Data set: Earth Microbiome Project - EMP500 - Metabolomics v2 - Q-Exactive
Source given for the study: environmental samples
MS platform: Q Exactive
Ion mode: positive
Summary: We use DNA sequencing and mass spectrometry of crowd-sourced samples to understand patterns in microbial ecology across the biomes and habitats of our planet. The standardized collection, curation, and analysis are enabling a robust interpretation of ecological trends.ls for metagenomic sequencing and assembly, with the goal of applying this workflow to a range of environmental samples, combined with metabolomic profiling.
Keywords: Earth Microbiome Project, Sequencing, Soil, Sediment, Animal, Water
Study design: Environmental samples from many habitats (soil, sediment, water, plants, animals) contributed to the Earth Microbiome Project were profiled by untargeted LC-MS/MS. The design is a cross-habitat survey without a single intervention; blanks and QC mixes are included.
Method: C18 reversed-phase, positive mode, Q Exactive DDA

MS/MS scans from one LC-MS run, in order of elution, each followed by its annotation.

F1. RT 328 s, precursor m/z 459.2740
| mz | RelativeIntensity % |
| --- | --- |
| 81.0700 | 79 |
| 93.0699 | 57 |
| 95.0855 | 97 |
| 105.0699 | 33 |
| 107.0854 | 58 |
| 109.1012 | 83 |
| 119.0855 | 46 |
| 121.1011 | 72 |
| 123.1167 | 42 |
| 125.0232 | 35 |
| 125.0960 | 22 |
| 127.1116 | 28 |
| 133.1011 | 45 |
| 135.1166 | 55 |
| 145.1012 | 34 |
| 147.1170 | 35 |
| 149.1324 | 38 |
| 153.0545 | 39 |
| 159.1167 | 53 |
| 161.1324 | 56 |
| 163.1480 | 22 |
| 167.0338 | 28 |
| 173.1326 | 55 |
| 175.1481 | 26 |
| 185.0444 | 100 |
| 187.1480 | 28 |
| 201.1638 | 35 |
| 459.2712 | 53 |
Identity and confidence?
Unknown.

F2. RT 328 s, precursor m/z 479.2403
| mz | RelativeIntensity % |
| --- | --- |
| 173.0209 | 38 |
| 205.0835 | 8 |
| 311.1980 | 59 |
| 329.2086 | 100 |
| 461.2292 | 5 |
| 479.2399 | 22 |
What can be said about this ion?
Likely formula C27H36O6 ([M+Na]+, ion C27H36NaO6+).
Fragment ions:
479.2399: precursor
461.2292: C27H34NaO5+ (H2O lost)
329.2086: C19H30NaO3+
311.1980: C19H28NaO2+
205.0835: C10H14NaO3+
173.0209: C8H6NaO3+
Ranked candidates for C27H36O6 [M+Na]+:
Asiaticusinol C, C=C(CCC=C(C)CCC=C(C)C(=O)O)C(O)CCC(C)=CCc1cc(C(=O)O)ccc1O: 0.07
Asiaticusinol B, CC(=CCc1cc(C(=O)O)ccc1O)CC=CC(C)(O)CCC=C(C)CCC=C(C)C(=O)O: 0.05
CC(C)=CCCC(=CC(O)CC(C)=CCCC(C)=CCc1cc(C(=O)O)ccc1O)C(=O)O (in silico): 0.03
not listed: 0.85

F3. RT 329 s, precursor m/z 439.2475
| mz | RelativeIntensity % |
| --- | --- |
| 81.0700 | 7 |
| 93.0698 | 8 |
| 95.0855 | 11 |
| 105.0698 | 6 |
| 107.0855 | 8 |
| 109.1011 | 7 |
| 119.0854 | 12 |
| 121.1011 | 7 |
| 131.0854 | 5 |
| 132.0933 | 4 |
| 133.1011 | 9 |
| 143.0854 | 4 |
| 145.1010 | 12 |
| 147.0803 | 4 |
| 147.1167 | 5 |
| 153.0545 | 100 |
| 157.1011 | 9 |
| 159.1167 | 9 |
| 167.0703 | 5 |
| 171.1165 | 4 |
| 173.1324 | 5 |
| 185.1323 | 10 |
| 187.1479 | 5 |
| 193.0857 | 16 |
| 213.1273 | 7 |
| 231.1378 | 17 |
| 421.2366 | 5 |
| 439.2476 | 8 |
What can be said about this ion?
Composition C27H35O5+; not identified further.
Fragment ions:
439.2476: precursor
421.2366: C27H33O4+ (H2O lost)
231.1378: C15H19O2+
213.1273: C15H17O+
193.0857: C11H13O3+
187.1479: C14H19+
185.1323: C14H17+
173.1324: C13H17+
171.1165: C13H15+
167.0703: C9H11O3+
159.1167: C12H15+
157.1011: C12H13+
153.0545: C8H9O3+
147.1167: C11H15+
145.1010: C11H13+
131.0854: C10H11+
119.0854: C9H11+
109.1011: C8H13+
107.0855: C8H11+
105.0698: C8H9+
95.0855: C7H11+
93.0698: C7H9+
81.0700: C6H9+

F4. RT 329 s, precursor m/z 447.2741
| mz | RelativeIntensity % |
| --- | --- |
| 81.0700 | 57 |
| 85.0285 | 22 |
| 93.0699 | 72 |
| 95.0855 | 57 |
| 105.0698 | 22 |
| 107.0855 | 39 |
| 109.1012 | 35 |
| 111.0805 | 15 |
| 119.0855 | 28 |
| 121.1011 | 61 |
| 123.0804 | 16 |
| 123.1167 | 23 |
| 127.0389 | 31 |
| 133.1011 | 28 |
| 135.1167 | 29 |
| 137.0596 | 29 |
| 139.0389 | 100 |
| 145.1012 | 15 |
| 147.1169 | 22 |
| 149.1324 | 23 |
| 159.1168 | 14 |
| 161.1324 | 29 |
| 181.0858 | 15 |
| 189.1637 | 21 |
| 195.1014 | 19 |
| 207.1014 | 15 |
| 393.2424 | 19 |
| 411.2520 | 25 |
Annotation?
Composition C26H39O6+; not identified further.
Fragment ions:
411.2520: C26H35O4+ (2 H2O lost)
393.2424: C26H33O3+ (3 H2O lost)
207.1014: C12H15O3+
195.1014: C11H15O3+
189.1637: C14H21+
181.0858: C10H13O3+
161.1324: C12H17+
159.1168: C12H15+
149.1324: C11H17+
147.1169: C11H15+
145.1012: C11H13+
139.0389: C7H7O3+
137.0596: C8H9O2+
127.0389: C6H7O3+
123.1167: C9H15+
123.0804: C8H11O+
119.0855: C9H11+
111.0805: C7H11O+
109.1012: C8H13+
107.0855: C8H11+
105.0698: C8H9+
95.0855: C7H11+
93.0699: C7H9+
85.0285: C4H5O2+
81.0700: C6H9+

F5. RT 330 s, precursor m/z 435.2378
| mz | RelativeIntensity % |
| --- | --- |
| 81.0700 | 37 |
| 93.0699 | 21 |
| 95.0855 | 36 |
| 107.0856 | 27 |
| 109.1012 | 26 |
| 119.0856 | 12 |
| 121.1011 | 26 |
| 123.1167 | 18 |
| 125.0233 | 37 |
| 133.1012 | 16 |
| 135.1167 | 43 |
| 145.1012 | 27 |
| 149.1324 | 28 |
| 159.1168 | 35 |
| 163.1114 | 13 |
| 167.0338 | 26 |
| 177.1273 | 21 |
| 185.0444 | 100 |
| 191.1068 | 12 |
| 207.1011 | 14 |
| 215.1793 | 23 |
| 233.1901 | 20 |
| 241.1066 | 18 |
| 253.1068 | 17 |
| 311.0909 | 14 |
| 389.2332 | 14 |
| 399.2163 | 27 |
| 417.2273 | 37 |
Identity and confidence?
Level 4: C24H34O7 | [M+H]+.
Fragment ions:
417.2273: C24H33O6+ (H2O lost)
399.2163: C24H31O5+ (2 H2O lost)
389.2332: C23H33O5+ (CH2O2 lost)
253.1068: C13H17O5+
241.1066: C12H17O5+
233.1901: C16H25O+
215.1793: C16H23+
207.1011: C12H15O3+
191.1068: C12H15O2+
185.0444: C8H9O5+
177.1273: C12H17O+
167.0338: C8H7O4+
163.1114: C11H15O+
159.1168: C12H15+
149.1324: C11H17+
145.1012: C11H13+
125.0233: C6H5O3+
123.1167: C9H15+
119.0856: C9H11+
109.1012: C8H13+
107.0856: C8H11+
95.0855: C7H11+
93.0699: C7H9+
81.0700: C6H9+

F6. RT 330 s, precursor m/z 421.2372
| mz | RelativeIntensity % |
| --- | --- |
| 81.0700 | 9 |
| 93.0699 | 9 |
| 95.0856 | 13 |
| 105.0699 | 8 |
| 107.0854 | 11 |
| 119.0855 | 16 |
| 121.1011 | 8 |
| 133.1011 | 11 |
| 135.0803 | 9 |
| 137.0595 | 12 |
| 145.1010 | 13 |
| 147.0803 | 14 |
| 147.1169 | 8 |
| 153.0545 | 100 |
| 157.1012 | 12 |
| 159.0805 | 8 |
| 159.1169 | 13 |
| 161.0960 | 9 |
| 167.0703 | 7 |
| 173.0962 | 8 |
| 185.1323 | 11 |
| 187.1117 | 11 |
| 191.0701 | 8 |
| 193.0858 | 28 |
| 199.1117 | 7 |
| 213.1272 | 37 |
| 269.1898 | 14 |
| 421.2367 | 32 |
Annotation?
Tentative composition C27H33O4+.
Fragment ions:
421.2367: precursor
269.1898: C19H25O+
213.1272: C15H17O+
199.1117: C14H15O+
193.0858: C11H13O3+
191.0701: C11H11O3+
187.1117: C13H15O+
185.1323: C14H17+
173.0962: C12H13O+
167.0703: C9H11O3+
161.0960: C11H13O+
159.1169: C12H15+
159.0805: C11H11O+
157.1012: C12H13+
153.0545: C8H9O3+
147.1169: C11H15+
147.0803: C10H11O+
145.1010: C11H13+
137.0595: C8H9O2+
135.0803: C9H11O+
119.0855: C9H11+
107.0854: C8H11+
105.0699: C8H9+
95.0856: C7H11+
93.0699: C7H9+
81.0700: C6H9+

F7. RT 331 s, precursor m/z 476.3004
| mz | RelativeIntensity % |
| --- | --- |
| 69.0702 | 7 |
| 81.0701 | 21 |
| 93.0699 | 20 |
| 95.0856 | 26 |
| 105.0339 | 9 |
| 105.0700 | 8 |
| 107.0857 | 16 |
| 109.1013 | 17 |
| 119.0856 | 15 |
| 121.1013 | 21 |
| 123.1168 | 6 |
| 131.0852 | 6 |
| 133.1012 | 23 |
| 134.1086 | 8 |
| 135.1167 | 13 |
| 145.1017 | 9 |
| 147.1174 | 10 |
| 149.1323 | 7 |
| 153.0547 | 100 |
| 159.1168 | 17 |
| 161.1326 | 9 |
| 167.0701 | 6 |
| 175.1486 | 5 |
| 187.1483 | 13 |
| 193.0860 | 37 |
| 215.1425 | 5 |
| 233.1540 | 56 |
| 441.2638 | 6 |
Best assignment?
Likely formula C27H38O6 ([M+NH4]+, ion C27H42NO6+).
Fragment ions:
441.2638: C27H37O5+ (H2O + NH3 lost)
233.1540: C15H21O2+
215.1425: C15H19O+
193.0860: C11H13O3+
187.1483: C14H19+
175.1486: C13H19+
167.0701: C9H11O3+
161.1326: C12H17+
159.1168: C12H15+
153.0547: C8H9O3+
149.1323: C11H17+
147.1174: C11H15+
145.1017: C11H13+
131.0852: C10H11+
123.1168: C9H15+
119.0856: C9H11+
109.1013: C8H13+
107.0857: C8H11+
105.0700: C8H9+
105.0339: C7H5O+
95.0856: C7H11+
93.0699: C7H9+
81.0701: C6H9+
69.0702: C5H9+

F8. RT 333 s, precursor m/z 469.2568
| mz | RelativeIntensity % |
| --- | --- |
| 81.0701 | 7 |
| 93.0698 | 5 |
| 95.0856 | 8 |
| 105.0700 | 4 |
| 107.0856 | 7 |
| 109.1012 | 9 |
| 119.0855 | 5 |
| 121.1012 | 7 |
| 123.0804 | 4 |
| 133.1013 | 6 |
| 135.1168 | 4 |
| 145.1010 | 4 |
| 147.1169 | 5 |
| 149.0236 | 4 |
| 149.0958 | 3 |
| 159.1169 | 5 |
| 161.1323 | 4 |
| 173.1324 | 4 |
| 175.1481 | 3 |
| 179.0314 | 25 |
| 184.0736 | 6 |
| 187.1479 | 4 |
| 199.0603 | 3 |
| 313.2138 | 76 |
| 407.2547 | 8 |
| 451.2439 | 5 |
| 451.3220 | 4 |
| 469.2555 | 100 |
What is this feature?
Composition C26H38NaO6+; not identified further. This ion alone may not settle the call.
Fragment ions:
469.2555: precursor
407.2547: C25H36NaO3+ (CH2O3 lost)
313.2138: C19H30NaO2+
199.0603: C9H11O5+
187.1479: C14H19+
179.0314: C7H8NaO4+
175.1481: C13H19+
173.1324: C13H17+
161.1323: C12H17+
159.1169: C12H15+
149.0958: C10H13O+
149.0236: C8H5O3+
147.1169: C11H15+
145.1010: C11H13+
123.0804: C8H11O+
119.0855: C9H11+
109.1012: C8H13+
107.0856: C8H11+
105.0700: C8H9+
95.0856: C7H11+
93.0698: C7H9+
81.0701: C6H9+
